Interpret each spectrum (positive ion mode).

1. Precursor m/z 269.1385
107.0849 538 C8H11+
135.0806 825 C9H11O+
163.0763 999 C10H11O2+
164.0800 128
167.1087 135
181.1219 758 C11H17O2+ (C3H4O3 lost)
191.1073 134 C12H15O2+ (C2H6O3 lost)
195.1013 140 C11H15O3+ (C3H6O2 lost)
209.1164 268 C12H17O3+ (C2H4O2 lost)
241.1450 187
Result: Composition C14H21O5+; not identified further. (p = 1.00). Eluted at 5.7 min.

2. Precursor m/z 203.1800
95.0861 116 C7H11+
107.0852 123 C8H11+ (C7H12 lost)
109.1018 127 C8H13+ (C7H10 lost)
119.0854 90 C9H11+ (C6H12 lost)
121.1018 56 C9H13+ (C6H10 lost)
133.1018 78 C10H13+ (C5H10 lost)
147.1160 158 C11H15+ (C4H8 lost)
161.1326 60 C12H17+ (C3H6 lost)
175.1471 57 C13H19+ (C2H4 lost)
203.1802 999 C15H23+ precursor
Result: Composition C15H23+; not identified further. (p = 1.00). Eluted at 5.6 min.

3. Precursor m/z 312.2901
80.0484 48 C5H6N+
81.0697 76 C6H9+
86.0599 163 C4H8NO+
97.1000 53
264.2657 50
279.2321 148
286.0721 92
294.2806 999 C19H36NO+ (H2O lost)
295.2855 210
312.2906 54 C19H38NO2+ precursor
Result: Ion C19H38NO2+, likely [M+H]+ of C19H37NO2; structure open. (p = 0.93). Eluted at 6.5 min.

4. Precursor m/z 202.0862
143.0723 47
144.0801 519 C10H10N+ (C2H2O2 lost)
145.0821 40
159.1169 31
172.0751 431 C11H10NO+ (CH2O lost)
173.0802 72
174.0868 39
186.0531 32
187.0612 40
202.0864 999 C12H12NO2+ precursor
Result: Composition C12H12NO2+; not identified further. (p = 0.99). Eluted at 6.2 min.

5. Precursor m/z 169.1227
85.0641 999 C5H9O+ (C5H8O lost)
148.0470 77
150.0926 128
151.1449 79
160.9723 64
169.1219 285 C10H17O2+ precursor
Result: Composition C10H17O2+; not identified further. (p = 0.99). Eluted at 6.4 min.

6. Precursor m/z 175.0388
91.0542 102 C7H7+ (C3O3 lost)
119.0488 88 C8H7O+ (C2O2 lost)
147.0442 303 C9H7O2+ (CO lost)
148.0479 25
175.0390 999 C10H7O3+ precursor
Result: Composition C10H7O3+; not identified further. (p = 1.00). Eluted at 5.4 min.

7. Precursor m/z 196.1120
167.0719 43
180.0805 305 C13H10N+ (CH4 lost)
181.0884 999 C13H11N+•
182.0914 138
196.1122 790 C14H14N+ precursor
Result: Composition C14H14N+; not identified further. (p = 1.00). Eluted at 5.8 min.

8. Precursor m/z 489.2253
189.0543 104 C11H9O3+
205.0489 36 C11H9O4+
259.0967 158 C15H15O4+
373.1775 56
401.2471 118
402.2472 38
445.2368 155 C27H34NaO4+ (CO2 lost)
446.2384 59
469.1667 35
489.2264 999 C28H34NaO6+ precursor
Result: Ion C28H34NaO6+, likely [M+Na]+ of C28H34O6; structure open. (p = 0.94). Eluted at 5.6 min.

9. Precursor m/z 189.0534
103.0526 25
131.0485 288 C9H7O+ (C2H2O2 lost)
132.0526 21
133.0661 15
146.0359 56 C9H6O2+•
159.0446 24 C10H7O2+ (CH2O lost)
161.0586 114 C10H9O2+ (CO lost)
162.0644 17
173.0596 16
189.0540 999 C11H9O3+ precursor
Result: Composition C11H9O3+; not identified further. (p = 1.00). Eluted at 6.1 min.

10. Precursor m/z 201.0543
115.0543 218 C9H7+ (C3H2O3 lost)
117.0706 130 C9H9+ (C3O3 lost)
128.0614 110 C10H8+•
131.0491 96 C9H7O+ (C3H2O2 lost)
145.0645 203 C10H9O+ (C2O2 lost)
159.0447 254 C10H7O2+ (C2H2O lost)
171.0450 87 C11H7O2+ (CH2O lost)
172.0521 155 C11H8O2+•
173.0605 360 C11H9O2+ (CO lost)
201.0550 999 C12H9O3+ precursor
Result: Composition C12H9O3+; not identified further. (p = 0.92). Eluted at 5.4 min.

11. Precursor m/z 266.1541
142.0668 156
168.0820 359
169.0880 178
180.0799 203 C13H10N+ (C5H10O lost)
181.0893 999 C13H11N+•
194.0962 198 C14H12N+ (C4H8O lost)
196.1118 361 C14H14N+ (C4H6O lost)
251.0593 163
257.0705 218
266.1543 769 C18H20NO+ precursor
Result: Composition C18H20NO+; not identified further. (p = 0.98). Eluted at 5.8 min.

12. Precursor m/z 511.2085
251.0672 233 C14H12NaO3+
265.0833 241 C15H14NaO3+
266.1168 90
267.0999 999
268.1033 157
281.0781 389 C15H14NaO4+
282.0844 60
299.0885 60 C15H16NaO5+
509.1572 73
509.3225 51
Result: Composition C30H32NaO6+; not identified further. (p = 0.94). Eluted at 6.3 min.

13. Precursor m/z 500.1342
189.0544 254 C11H9O3+
205.0498 84 C11H9O4+
217.0501 74 C12H9O4+
243.1016 294 C15H15O3+
259.0962 999 C15H15O4+
260.1002 144
272.0564 146 C14H10NO5+
273.0623 307 C14H11NO5+•
274.0678 82
500.1354 338 C28H22NO8+ precursor
Result: Ion C28H22NO8+, likely [M+H]+ of C28H21NO8; structure open. Likely class: Quinolines and derivatives. (p = 0.94). Eluted at 6.1 min.
Possible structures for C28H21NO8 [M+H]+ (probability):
- COc1cc(O)c2c(=O)c3ccc(O)c(OC4=CC(C)(C)Oc5ccc6ccc(=O)oc6c54)c3[nH]c2c1 (in silico): 6%
- Cn1c2cc(O)cc(O)c2c(=O)c2ccc3c(c21)OCC(C)(C=Cc1c(O)ccc2ccc(=O)oc12)O3 (in silico): 4%
- something else: 90%

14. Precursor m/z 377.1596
85.0645 91 C5H9O+
205.0485 200 C11H9O4+
242.0590 88
257.0811 999 C15H13O4+
258.0873 111
275.0918 873 C15H15O5+
276.0943 135
337.1420 81
359.1481 446 C20H23O6+ (H2O lost)
377.1610 75 C20H25O7+ precursor
Result: Ion C20H25O7+, likely [M+H]+ of C20H24O7; structure open. Likely class: Coumarins and derivatives. (p = 0.97). Eluted at 6.3 min.

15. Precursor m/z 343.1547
161.0589 242 C10H9O2+
165.0181 999 C8H5O4+
166.0210 146
175.0767 232
193.0517 180
285.0766 238 C16H13O5+ (C4H10 lost)
311.1271 873 C19H19O4+ (CH4O lost)
312.1321 157
341.1386 518
343.1541 390 C20H23O5+ precursor
Result: Ion C20H23O5+, likely [M+H]+ of C20H22O5; structure open. (p = 0.93). Eluted at 5.6 min.

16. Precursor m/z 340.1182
264.0607 43
271.0471 40
282.0734 34
296.0551 40 C16H10NO5+ (C3H8 lost)
307.0850 33
310.0709 312 C17H12NO5+ (C2H6 lost)
311.0757 51
325.0941 409 C18H15NO5+•
326.1007 72 C18H16NO5+ (CH2 lost)
340.1186 999 C19H18NO5+ precursor
Result: Ion C19H18NO5+, likely [M+H]+ of C19H17NO5; structure open. (p = 0.95). Eluted at 5.9 min.
Possible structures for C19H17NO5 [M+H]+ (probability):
- COc1c(O)ccc2c(=O)c3c(O)cc4c(c3[nH]c12)C=CC(C)(C)O4: 18%
- something else: 82%

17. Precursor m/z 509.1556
251.0672 320 C14H12NaO3+
265.0831 405 C15H14NaO3+
266.0849 51
267.0617 248 C14H12NaO4+
268.0658 37
269.0795 56
281.0787 645 C15H14NaO4+
282.0802 98
299.0856 102
509.1558 999 C29H26NaO7+ precursor
Result: Ion C29H26NaO7+, likely [M+Na]+ of C29H26O7; structure open. Likely class: Coumarins and derivatives. (p = 0.91). Eluted at 6.1 min.

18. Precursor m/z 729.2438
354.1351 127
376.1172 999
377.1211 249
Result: Composition C40H38N2NaO10+; not identified further. (p = 0.92). Eluted at 6.5 min.

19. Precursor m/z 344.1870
134.0601 50 C8H8NO+
188.0713 213 C11H10NO2+
200.0711 128 C12H10NO2+
224.1080 60 C15H14NO+
242.1186 999 C15H16NO2+
243.1211 148
259.0969 48 C15H15O4+ (C5H11N lost)
260.1289 156 C15H18NO3+ (C5H8O lost)
344.1873 421 C20H26NO4+ precursor
Result: Composition C20H26NO4+; not identified further. Likely class: Quinolines and derivatives. (p = 1.00). Eluted at 5.5 min.

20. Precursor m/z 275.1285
175.0393 126 C10H7O3+
176.0464 539 C10H8O3+•
177.0514 67
204.0420 999 C11H8O4+•
205.0459 127
219.0657 562 C12H11O4+ (C4H8 lost)
220.0697 57
275.1295 374 C16H19O4+ precursor
Result: Level 3: C16H18O4 | [M+H]+ | O-Methylcedrelopsin or isomer | COc1cc2ccc(=O)oc2c(CC=C(C)C)c1OC. Belongs to Coumarins and derivatives. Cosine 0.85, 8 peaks. Eluted at 6.2 min.

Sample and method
Species: Citrus sinensis
Mass spectrometer: maXis 4G
Preparation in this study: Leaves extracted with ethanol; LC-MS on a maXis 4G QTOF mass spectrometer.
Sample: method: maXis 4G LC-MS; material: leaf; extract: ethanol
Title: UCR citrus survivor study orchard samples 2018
